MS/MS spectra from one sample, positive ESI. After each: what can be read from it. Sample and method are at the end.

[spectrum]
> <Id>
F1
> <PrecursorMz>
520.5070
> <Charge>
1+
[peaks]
184.0721/100; 264.2668/37 C18H34N+; 300.0607/21; 236.2351/19 C16H30N+; 299.0605/17; 91.0564/14
167.0540/13; 502.4921/12 C34H64NO+ (loss of H2O); 520.5101/11 precursor; 280.2601/10 C18H34NO+; 104.1061/10; 301.0595/9
73.0461/9; 86.0954/8; 149.0434/8; 168.0543/6; 124.9990/5; 69.0693/5 C5H9+
Assignment: Fragments are those of a ceramide. Mass fits Cer 34:1;O2, C34H67NO3, as [M+H-H2O]+. Eluted at 12.9 min.

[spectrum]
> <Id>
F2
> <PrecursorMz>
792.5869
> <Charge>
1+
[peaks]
184.0724/100 C5H15NO4P+; 651.5247/22 C36H76O7P+; 95.0847/13 C7H11+; 67.0536/13 C5H7+; 86.0956/13 C5H12N+; 81.0691/12 C6H9+
91.0535/10 C7H7+; 69.0691/9 C5H9+; 79.0535/9 C6H7+; 93.0691/9 C7H9+; 124.9988/7 C2H6O4P+; 55.0537/7 C4H7+
83.0849/6 C6H11+; 109.1005/6 C8H13+; 121.1005/5 C9H13+; 97.1002/5 C7H13+; 105.0689/5 C8H9+; 119.0850/5 C9H11+
Assignment: [M+H]+ of PC O-38:6, C46H82NO7P (rule-based lipid annotation). Eluted at 12.9 min.

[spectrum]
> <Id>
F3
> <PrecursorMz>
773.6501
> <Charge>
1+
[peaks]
184.0724/100 C5H15NO4P+; 86.0956/15 C5H12N+; 146.9809/13; 124.9989/6 C2H6O4P+; 649.5071/4; 95.0849/3
185.0750/3; 104.1062/2; 57.0694/2; 60.0802/2; 67.0538/2
Assignment: Ion C44H90N2O6P+, likely [M+H]+ of C44H89N2O6P; structure open. Estimated probability 0.93. Eluted at 13.0 min.

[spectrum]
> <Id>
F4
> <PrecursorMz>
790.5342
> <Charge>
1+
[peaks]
649.5157/100 C43H69O4+; 95.0847/84 C7H11+; 81.0692/78 C6H9+; 67.0536/76 C5H7+; 91.0535/66 C7H7+; 79.0535/63 C6H7+
93.0690/58 C7H9+; 69.0692/55 C5H9+; 83.0848/46 C6H11+; 55.0538/44 C4H7+; 131.0846/41 C10H11+; 184.0722/39 C5H15NO4P+
109.1003/36 C8H13+; 97.1003/35 C7H13+; 117.0690/34 C9H9+; 105.0690/34 C8H9+; 121.1002/32 C9H13+; 119.0847/31 C9H11+
Assignment: Ion formula C45H77NO8P+; adduct and structure open. Class: Glycerophospholipids. Estimated probability 0.97. Eluted at 13.0 min.

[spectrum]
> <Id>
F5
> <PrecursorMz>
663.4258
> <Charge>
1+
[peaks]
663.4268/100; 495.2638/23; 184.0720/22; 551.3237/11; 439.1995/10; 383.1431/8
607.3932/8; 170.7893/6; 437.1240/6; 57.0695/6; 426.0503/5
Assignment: No confident match or formula. Eluted at 13.1 min.

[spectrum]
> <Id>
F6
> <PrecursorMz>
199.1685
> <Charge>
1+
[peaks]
69.0692/100 C5H9+; 111.1160/21 C8H15+ (loss of C4H8O2); 55.0538/20 C4H7+; 83.0848/4; 71.0485/2; 57.0694/2
Assignment: Ion formula C12H23O2+; adduct and structure open. Estimated probability 1.00. Eluted at 13.1 min.

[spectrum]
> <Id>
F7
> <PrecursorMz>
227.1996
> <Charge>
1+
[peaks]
227.1993/100 precursor; 57.0694/53 C4H9+; 71.0849/17 C5H11+; 55.0538/16 C4H7+; 69.0695/9 C5H9+; 109.1007/8 C8H13+
185.0288/8; 81.0692/8 C6H9+; 95.0845/7 C7H11+; 157.0998/7; 67.0538/7 C5H7+; 171.1162/7
85.1003/7 C6H13+; 121.0626/5; 79.9433/5; 93.0690/5 C7H9+
Assignment: Ion formula C14H27O2+; adduct and structure open. Estimated probability 1.00. Eluted at 13.1 min.
Ranked candidates for C14H28O3 [M+H-H2O]+: 2-hydroxyethyl dodecanoate, CCCCCCCCCCCC(=O)OCCO (0.30); not listed (0.70)

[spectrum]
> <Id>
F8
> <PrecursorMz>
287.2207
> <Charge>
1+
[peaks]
69.0692/100 C5H9+; 111.1159/69 C8H15+; 55.0538/15 C4H7+; 83.0850/5 C6H11+; 71.0487/4 C4H7O+ (piece *C(=O)C(C)C); 81.0691/3
133.0999/3; 105.0688/2; 269.1514/2
Assignment: Putatively 2,2,4-Trimethyl-1,3-pentadienol diisobutyrate (C16H30O4, [M+H]+): CC(C)C(=O)OCC(C)(C)C(OC(=O)C(C)C)C(C)C. Class: Organic acids and derivatives > Carboxylic acids and derivatives. Eluted at 13.1 min.

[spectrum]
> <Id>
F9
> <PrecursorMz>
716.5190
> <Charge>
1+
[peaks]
575.5005/100 C37H67O4+; 81.0690/46 C6H9+; 95.0845/46 C7H11+; 67.0535/30 C5H7+; 57.0693/29 C4H9+; 71.0848/23 C5H11+
109.1000/23 C8H13+; 83.0846/17 C6H11+; 184.0718/17 C5H15NO4P+; 85.1002/17 C6H13+; 69.0691/13 C5H9+; 123.1156/12 C9H15+
306.2773/12 C20H36NO+; 239.2353/10 C16H31O+; 263.2353/10 C18H31O+; 97.1001/9 C7H13+; 93.0688/9 C7H9+; 121.0999/8 C9H13+
Assignment: Ion formula C39H75NO8P+; adduct and structure open. Estimated probability 1.00. Eluted at 13.1 min.

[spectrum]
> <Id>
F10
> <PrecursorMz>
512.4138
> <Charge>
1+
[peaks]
89.0589/100 C4H9O2+; 133.0849/72 C6H13O3+; 327.2000/37 C14H31O8+; 177.1108/20 C8H17O4+; 71.0848/5 C5H11+; 221.1370/4 C10H21O5+
239.1486/4; 283.1700/4; 295.8257/4; 207.9138/4; 186.0276/3; 245.9160/3
75.8808/3; 475.2932/3; 451.9182/3
Assignment: Ion C26H58NO8+, likely [M+NH4]+ of C26H54O8; structure open. Class: Organooxygen compounds. Estimated probability 0.95. Eluted at 13.1 min.
Ranked candidates for C26H54O8 [M+NH4]+: Dodecylheptaglycol, CCCCCCCCCCCCOCCOCCOCCOCCOCCOCCOCCO (0.30); CCCCCCCCCCC(C)OCCOCCOCCOCCOCCOCCOCCO (in silico) (0.05); not listed (0.65)

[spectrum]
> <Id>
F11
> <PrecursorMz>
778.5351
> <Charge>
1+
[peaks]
184.0722/100 C5H15NO4P+; 637.5159/46 C42H69O4+; 95.0846/41 C7H11+; 81.0692/32 C6H9+; 67.0536/28 C5H7+; 91.0536/23 C7H7+
57.0694/22 C4H9+; 93.0691/22 C7H9+; 79.0535/21 C6H7+; 83.0847/20 C6H11+; 109.1003/20 C8H13+; 105.0692/19 C8H9+
71.0849/16 C5H11+; 117.0689/14 C9H9+; 119.0848/14 C9H11+; 131.0847/13 C10H11+; 86.0959/13 C5H12N+; 85.1006/12 C6H13+
Assignment: Ion formula C44H77NO8P+; adduct and structure open. Class: Glycerophospholipids. Estimated probability 0.99. Eluted at 13.1 min.

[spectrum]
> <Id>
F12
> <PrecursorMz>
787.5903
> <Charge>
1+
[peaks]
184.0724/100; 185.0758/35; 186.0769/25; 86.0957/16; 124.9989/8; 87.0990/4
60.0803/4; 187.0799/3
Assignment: No annotation. Eluted at 13.3 min.

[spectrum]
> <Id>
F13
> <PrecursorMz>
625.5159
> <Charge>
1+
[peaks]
95.0849/100 C7H11+; 339.2882/95 C21H39O3+; 81.0693/90 C6H9+; 67.0538/87 C5H7+; 69.0694/84 C5H9+; 91.0536/77 C7H7+
93.0692/61 C7H9+; 83.0849/60 C6H11+; 55.0539/52 C4H7+; 79.0537/51 C6H7+; 119.0848/48 C9H11+; 105.0692/48 C8H9+
109.1005/43 C8H13+; 121.1004/41 C9H13+; 97.1005/36 C7H13+; 107.0848/33 C8H11+; 625.5161/32 precursor; 133.1004/31 C10H13+
Assignment: Ion C41H69O4+, likely [M+H-H2O]+ of C41H70O5; structure open. Class: Glycerolipids. Estimated probability 0.91. Eluted at 13.3 min.

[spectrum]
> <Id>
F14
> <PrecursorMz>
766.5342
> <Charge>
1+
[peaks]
184.0722/100 C5H15NO4P+; 146.9808/100; 627.5226/79; 340.2916/72; 95.0847/71 C7H11+; 81.0692/68 C6H9+
69.0693/62 C5H9+; 86.0957/60 C5H12N+; 67.0536/58 C5H7+; 339.2881/55 C21H39O3+; 91.0534/46 C7H7+; 93.0690/43 C7H9+
55.0538/41 C4H7+; 83.0849/40 C6H11+; 79.0535/36 C6H7+; 341.2942/36; 119.0848/33 C9H11+; 57.0694/31 C4H9+
Assignment: Ion formula C43H77NO8P+; adduct and structure open. Estimated probability 0.96. Eluted at 13.3 min.

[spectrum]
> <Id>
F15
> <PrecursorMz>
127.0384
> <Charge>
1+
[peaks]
127.0380/100 precursor; 55.0174/43 C3H3O+ (loss of C3H4O2); 53.0382/27 C4H5+ (loss of C2H2O3); 81.0328/16 C5H5O+ (loss of CH2O2); 71.0485/15 C4H7O+ (loss of C2O2); 109.0276/9 C6H5O2+ (loss of H2O)
81.0692/8; 57.0330/7 C3H5O+ (loss of C3H2O2); 99.0434/6 C5H7O2+ (loss of CO); 69.0328/4 C4H5O+ (loss of C2H2O2); 95.0483/3; 62.9285/3
113.0182/3; 55.0538/3 C4H7+ (loss of C2O3); 113.0340/3; 79.0539/2; 83.0118/2; 67.0537/2
Assignment: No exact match. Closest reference: 4-Hydroxy-2,5-Dimethylfuran-3(2h)-One, CC1=C(O)C(=O)C(C)O1 ([M+H]+ 129.0546), shifted by -2.0157 (-H2). So [M+H]+ of C6H6O3. Treat the relationship as a lead only. Eluted at 13.4 min.

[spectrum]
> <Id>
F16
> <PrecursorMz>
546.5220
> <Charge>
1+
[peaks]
262.2515/100 C18H32N+; 264.2672/24 C18H34N+; 280.2622/13 C18H34NO+; 250.2516/10 C17H32N+; 282.2782/4; 82.0643/4
95.0846/3; 546.5208/3 precursor; 81.0689/3; 67.0535/2; 284.2935/2; 252.2668/2
56.0489/2
Assignment: Ion C36H68NO2+, likely [M+H-H2O]+ of C36H69NO3; structure open. Estimated probability 0.96. Eluted at 13.4 min.

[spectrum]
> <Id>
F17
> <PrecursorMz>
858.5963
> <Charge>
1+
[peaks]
184.0724/100 C5H15NO4P+; 185.0758/20; 86.0956/14 C5H12N+; 124.9989/10 C2H6O4P+; 186.0768/6; 87.0989/4
60.0802/3
Assignment: Level 3: PC 42:8 | C50H84NO8P | [M+H]+. Eluted at 13.4 min.

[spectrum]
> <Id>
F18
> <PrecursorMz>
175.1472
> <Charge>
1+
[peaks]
119.0847/100 C9H11+ (loss of C4H8); 175.1473/95 precursor; 105.0691/85 C8H9+ (loss of C5H10); 133.1003/62 C10H13+ (loss of C3H6); 91.0535/60 C7H7+ (loss of C6H12); 81.0692/54 C6H9+ (loss of C7H10)
95.0847/38 C7H11+ (loss of C6H8); 93.0691/37 C7H9+ (loss of C6H10); 79.0535/25 C6H7+ (loss of C7H12); 107.0847/22 C8H11+ (loss of C5H8); 147.1159/22 C11H15+ (loss of C2H4); 67.0536/20 C5H7+
55.0538/18 C4H7+; 69.0692/11 C5H9+; 117.0691/10 C9H9+ (loss of C4H10); 131.0844/10 C10H11+ (loss of C3H8); 145.1006/8 C11H13+ (loss of C2H6); 95.0481/6
Assignment: Ion formula C13H19+; adduct and structure open. Estimated probability 1.00. Eluted at 13.4 min.

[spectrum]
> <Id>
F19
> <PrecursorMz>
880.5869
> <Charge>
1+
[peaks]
577.5154/100 C37H69O4+; 184.0723/81 C5H15NO4P+; 95.0849/33 C7H11+; 57.0695/27 C4H9+; 81.0693/24 C6H9+; 83.0850/21 C6H11+
71.0850/21 C5H11+; 69.0694/20 C5H9+; 220.0359/20 C7H11NO5P+; 188.0907/19 C8H14NO4+; 109.1004/17 C8H13+; 67.0537/15 C5H7+
185.0759/15; 85.1006/13 C6H13+; 97.1006/13 C7H13+; 283.0175/12; 86.0958/11 C5H12N+; 135.1160/9 C10H15+
Assignment: Ion C45H87NO13P+, likely [M+H]+ of C45H86NO13P; structure open. Class: Glycerophospholipids. Estimated probability 0.98. Eluted at 13.5 min.
Ranked candidates for C45H86NO13P [M+H]+: CCCCCCCCC=CCCCCCCCC(=O)OC(COC(=O)CCCCCCCCCCCCCCC)COP(=O)(O)OCCNCC1(O)OCC(O)C(O)C1O (0.30); not listed (0.70)

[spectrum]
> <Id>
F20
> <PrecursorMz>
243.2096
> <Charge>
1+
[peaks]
243.2095/100 precursor; 147.1157/53 C11H15+ (loss of C7H12); 95.0846/46 C7H11+; 135.1158/34 C10H15+; 161.1312/33 C12H17+ (loss of C6H10); 133.1003/30 C10H13+
81.0690/30 C6H9+; 109.1002/28 C8H13+; 105.0689/26 C8H9+; 107.0845/23 C8H11+; 67.0535/23 C5H7+; 93.0689/22 C7H9+
119.0844/20 C9H11+; 187.1469/18 C14H19+ (loss of C4H8); 121.1000/17 C9H13+; 91.0534/14 C7H7+; 149.1313/13 C11H17+ (loss of C7H10); 145.0999/13 C11H13+ (loss of C7H14)
Assignment: Ion formula C18H27+; adduct and structure open. Estimated probability 1.00. Eluted at 13.5 min.

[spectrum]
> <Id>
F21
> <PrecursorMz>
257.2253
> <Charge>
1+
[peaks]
257.2250/100 precursor; 147.1158/66 C11H15+; 95.0847/60 C7H11+; 161.1314/50 C12H17+ (loss of C7H12); 81.0692/46 C6H9+; 109.1003/46 C8H13+
135.1159/38 C10H15+; 67.0536/32 C5H7+; 105.0690/31 C8H9+; 175.1470/30 C13H19+ (loss of C6H10); 93.0691/30 C7H9+; 133.1002/28 C10H13+
107.0847/27 C8H11+; 149.1314/27 C11H17+; 121.1003/25 C9H13+; 119.0844/23 C9H11+; 125.0700/19; 91.0534/18 C7H7+
Assignment: Ion formula C19H29+; adduct and structure open. Estimated probability 1.00. Eluted at 13.5 min.
Ranked candidates: Androstane-3,17-diol, CC12CCC3C(CCC4CC(O)CCC43C)C1CCC2O as [M+H-2H2O]+ (0.08); CC12CCCC1C1CC=C3CC(O)CCC3(C)C1CC2 as [M+H-H2O]+ (0.08); CC12CCCC=C1CCC1C2CCC2(C)C(O)CCC12 as [M+H-H2O]+ (0.08); not listed (0.76)

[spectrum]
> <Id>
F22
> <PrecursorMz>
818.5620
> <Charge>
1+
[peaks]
184.0724/100; 86.0957/29 C5H12N+; 146.9810/20 C2H5NaO4P+; 635.5023/9; 124.9992/7; 95.0849/4 C7H11+
71.0850/4; 67.0535/4; 79.0537/3; 81.0691/3; 632.1813/3; 456.9235/3
71.0726/3; 60.0804/3; 84.0497/3; 129.1741/3; 91.0532/2
Assignment: Ion formula C45H82NNaO8P+; adduct and structure open. Class: Glycerophospholipids. Estimated probability 0.97. Eluted at 13.5 min.

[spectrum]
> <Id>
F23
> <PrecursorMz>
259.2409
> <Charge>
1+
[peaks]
147.1158/100 C11H15+; 259.2406/88 precursor; 105.0690/81 C8H9+; 119.0846/80 C9H11+; 133.1002/77 C10H13+; 95.0847/55 C7H11+
161.1315/40 C12H17+ (loss of C7H14); 107.0846/38 C8H11+; 81.0691/37 C6H9+; 91.0535/35 C7H7+; 57.0694/33 C4H9+; 69.0692/30 C5H9+
175.1471/27 C13H19+ (loss of C6H12); 93.0690/27 C7H9+; 55.0538/22 C4H7+; 121.1003/21 C9H13+; 109.1002/20 C8H13+; 67.0536/19 C5H7+
Assignment: Ion formula C19H31+; adduct and structure open. Estimated probability 0.95. Eluted at 13.5 min.

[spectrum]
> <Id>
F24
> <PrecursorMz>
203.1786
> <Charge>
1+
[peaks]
203.1780/100 precursor; 95.0846/82 C7H11+; 147.1157/57 C11H15+ (loss of C4H8); 107.0846/51 C8H11+ (loss of C7H12); 109.1002/44 C8H13+ (loss of C7H10); 121.1001/41 C9H13+ (loss of C6H10)
93.0690/41 C7H9+; 105.0689/39 C8H9+ (loss of C7H14); 81.0690/37 C6H9+; 119.0845/36 C9H11+ (loss of C6H12); 133.1001/34 C10H13+ (loss of C5H10); 91.0533/28 C7H7+
79.0535/26 C6H7+; 67.0536/25 C5H7+; 55.0537/21 C4H7+; 69.0692/12 C5H9+; 135.1158/12 C10H15+ (loss of C5H8); 83.0849/9 C6H11+
Assignment: Ion formula C15H23+; adduct and structure open. Estimated probability 1.00. Eluted at 13.5 min.

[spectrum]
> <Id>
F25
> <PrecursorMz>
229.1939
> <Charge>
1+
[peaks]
229.1939/100 precursor; 133.1002/38 C10H13+ (loss of C7H12); 147.1158/30 C11H15+ (loss of C6H10); 95.0847/29 C7H11+; 119.0846/27 C9H11+; 105.0689/27 C8H9+
173.1313/26 C13H17+ (loss of C4H8); 159.1157/25 C12H15+ (loss of C5H10); 81.0692/23 C6H9+; 145.0998/22 C11H13+ (loss of C6H12); 135.1158/21 C10H15+ (loss of C7H10); 91.0536/18 C7H7+
121.1001/17 C9H13+; 67.0536/16 C5H7+; 107.0848/16 C8H11+; 93.0692/15 C7H9+; 131.0847/14 C10H11+ (loss of C7H14); 109.1005/14 C8H13+
Assignment: Tentative composition C17H25+. Estimated probability 0.70. Eluted at 13.5 min.

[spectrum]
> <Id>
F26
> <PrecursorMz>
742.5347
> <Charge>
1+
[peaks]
601.5164/100 C39H69O4+; 81.0690/45 C6H9+; 95.0846/43 C7H11+; 67.0535/35 C5H7+; 69.0692/26 C5H9+; 109.1001/23 C8H13+
83.0846/22 C6H11+; 121.1000/17 C9H13+; 55.0537/14 C4H7+; 97.1002/14 C7H13+; 93.0689/13 C7H9+; 135.1156/13 C10H15+
123.1157/11 C9H15+; 265.2510/10 C18H33O+; 107.0845/10 C8H11+; 306.2775/10 C20H36NO+; 263.2355/8 C18H31O+; 79.0534/8 C6H7+
Assignment: Lipid: PE 36:3 (C41H76NO8P, [M+H]+). Eluted at 13.5 min.

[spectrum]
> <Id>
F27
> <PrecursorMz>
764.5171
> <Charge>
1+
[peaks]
164.0074/100 C2H8NNaO4P+; 120.9653/87; 623.5015/27 C37H70NO4P+•; 184.0726/19; 601.5203/15; 95.0848/15 C7H11+
81.0691/15 C6H9+; 67.0537/13 C5H7+; 69.0692/11 C5H9+; 83.0849/6 C6H11+; 97.1004/6 C7H13+; 145.9968/6 C2H6NNaO3P+
55.0537/6 C4H7+; 109.1008/5 C8H13+; 764.5208/5 precursor; 135.1164/5 C10H15+; 721.4780/5; 79.0538/4 C6H7+
Assignment: Ion formula C41H76NNaO8P+; adduct and structure open. Class: Glycerophospholipids. Estimated probability 0.95. Eluted at 13.5 min.

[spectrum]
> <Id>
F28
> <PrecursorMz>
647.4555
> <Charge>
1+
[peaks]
647.4548/100 precursor; 57.0692/47 C4H9+; 347.1746/40 C20H28O3P+; 147.1155/37 C11H15+; 291.1122/36 C16H20O3P+; 441.2886/33
235.0496/19 C12H12O3P+; 189.1620/9 C14H21+; 385.2267/8; 184.0717/5; 591.3931/4 C38H56O3P+ (loss of C4H8); 403.2376/4 C24H36O3P+
133.1001/4 C10H13+; 91.0533/3 C7H7+; 161.1305/3 C12H17+; 71.9373/3; 329.1643/3; 71.9415/2
Assignment: Ion C42H64O3P+, likely [M+H]+ of C42H63O3P; structure open. Class: Benzene and substituted derivatives. Estimated probability 0.95. Eluted at 13.5 min.
Ranked candidates for C42H63O3P [M+H]+: Irgafos 168, CC(C)(C)c1ccc(OP(Oc2ccc(C(C)(C)C)cc2C(C)(C)C)Oc2ccc(C(C)(C)C)cc2C(C)(C)C)c(C(C)(C)C)c1 (0.30); tris(3,5-ditert-butylphenyl) phosphite, CC(C)(C)c1cc(OP(Oc2cc(C(C)(C)C)cc(C(C)(C)C)c2)Oc2cc(C(C)(C)C)cc(C(C)(C)C)c2)cc(C(C)(C)C)c1 (0.07); not listed (0.63)

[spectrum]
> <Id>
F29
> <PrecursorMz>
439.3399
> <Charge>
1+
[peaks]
71.0485/100 C4H7O+; 57.0694/53 C4H9+; 99.0432/52 C5H7O2+; 439.3397/42 precursor; 71.0849/32 C5H11+; 95.0847/27 C7H11+
85.1003/22 C6H13+; 81.0692/20 C6H9+; 327.0769/15; 109.1005/12 C8H13+; 83.0849/9 C6H11+; 97.1003/9 C7H13+
69.0693/7 C5H9+; 383.1415/7; 395.3119/7 C24H43O4+ (loss of C2H4O); 67.0536/7 C5H7+; 123.1157/6 C9H15+; 267.2654/5 C18H35O+
Assignment: Ion formula C26H47O5+; adduct and structure open. Estimated probability 0.97. Eluted at 13.6 min.

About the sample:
Instrument: Orbitrap Fusion Lumos
Run type: blank
Method: C18 HSS T3, positive mode
Title: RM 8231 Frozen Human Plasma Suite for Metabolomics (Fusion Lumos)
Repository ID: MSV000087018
